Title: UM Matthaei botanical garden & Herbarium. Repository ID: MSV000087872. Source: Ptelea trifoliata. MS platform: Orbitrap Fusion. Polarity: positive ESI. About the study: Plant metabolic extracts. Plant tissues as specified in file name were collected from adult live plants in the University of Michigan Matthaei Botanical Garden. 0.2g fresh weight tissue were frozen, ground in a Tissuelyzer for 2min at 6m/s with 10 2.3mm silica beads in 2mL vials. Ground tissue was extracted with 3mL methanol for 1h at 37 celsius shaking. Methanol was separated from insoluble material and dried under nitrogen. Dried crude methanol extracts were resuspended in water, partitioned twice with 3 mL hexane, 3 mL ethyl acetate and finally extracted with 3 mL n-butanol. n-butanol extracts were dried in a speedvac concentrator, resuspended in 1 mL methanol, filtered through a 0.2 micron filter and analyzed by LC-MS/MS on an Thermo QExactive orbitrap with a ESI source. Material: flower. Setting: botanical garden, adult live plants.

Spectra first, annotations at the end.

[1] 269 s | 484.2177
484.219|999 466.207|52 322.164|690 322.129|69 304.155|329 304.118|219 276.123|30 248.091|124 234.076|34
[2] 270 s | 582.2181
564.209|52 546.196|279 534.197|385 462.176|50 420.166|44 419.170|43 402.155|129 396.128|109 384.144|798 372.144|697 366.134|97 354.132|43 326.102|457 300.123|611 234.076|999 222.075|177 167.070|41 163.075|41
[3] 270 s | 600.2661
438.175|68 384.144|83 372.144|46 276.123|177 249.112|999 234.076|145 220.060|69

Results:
1 (484.2177): Ion formula C23H34NO10+; adduct and structure open. Likely class: Quinolines and derivatives. (p = 0.98).
Assigned peaks: m/z 234.076 C12H12NO4+ | m/z 248.091 C13H14NO4+ | m/z 276.123 C15H18NO4+ | m/z 304.118 C16H18NO5+ | m/z 304.155 C17H22NO4+ | m/z 322.129 C16H20NO6+ | m/z 322.164 C17H24NO5+ | m/z 466.207 C23H32NO9+ loss of H2O | m/z 484.219 C23H34NO10+ precursor
2 (582.2181): Ion formula C27H36NO13+; adduct and structure open. (p = 0.99).
Assigned peaks: m/z 163.075 C10H11O2+ | m/z 167.070 C9H11O3+ | m/z 222.075 C11H12NO4+ | m/z 234.076 C12H12NO4+ | m/z 300.123 C17H18NO4+ | m/z 326.102 C18H16NO5+ | m/z 354.132 C20H20NO5+ | m/z 372.144 C20H22NO6+ | m/z 384.144 C21H22NO6+ | m/z 396.128 C18H22NO9+ | m/z 402.155 C21H24NO7+ | m/z 419.170 C22H27O8+ | m/z 420.166 C21H26NO8+ | m/z 462.176 C23H28NO9+ | m/z 534.197 C26H32NO11+ loss of CH4O2 | m/z 546.196 C27H32NO11+ loss of 2 H2O | m/z 564.209 C27H34NO12+ loss of H2O
3 (600.2661): [M+NH4]+ of C28H38O13: Lyoniresinol 9'-glucoside, COc1cc(C2c3c(cc(OC)c(O)c3OC)CC(CO)C2COC2OC(CO)C(O)C(O)C2O)cc(OC)c1O, or an isomer much like it. Likely class: Lignan glycosides.
Structure candidates for C28H38O13 [M+NH4]+, most likely first: Lyoniresinol 9'-glucoside, COc1cc(C2c3c(cc(OC)c(O)c3OC)CC(CO)C2COC2OC(CO)C(O)C(O)C2O)cc(OC)c1O (0.23) | Lyoniresinol 9-glucoside, COc1cc(C2c3c(cc(OC)c(O)c3OC)CC(COC3OC(CO)C(O)C(O)C3O)C2CO)cc(OC)c1O (0.04) | not listed (0.73)
Assigned peaks: m/z 220.060 C11H10NO4+ | m/z 234.076 C12H12NO4+ | m/z 249.112 C14H17O4+ | m/z 276.123 C15H18NO4+ | m/z 438.175 C21H28NO9+
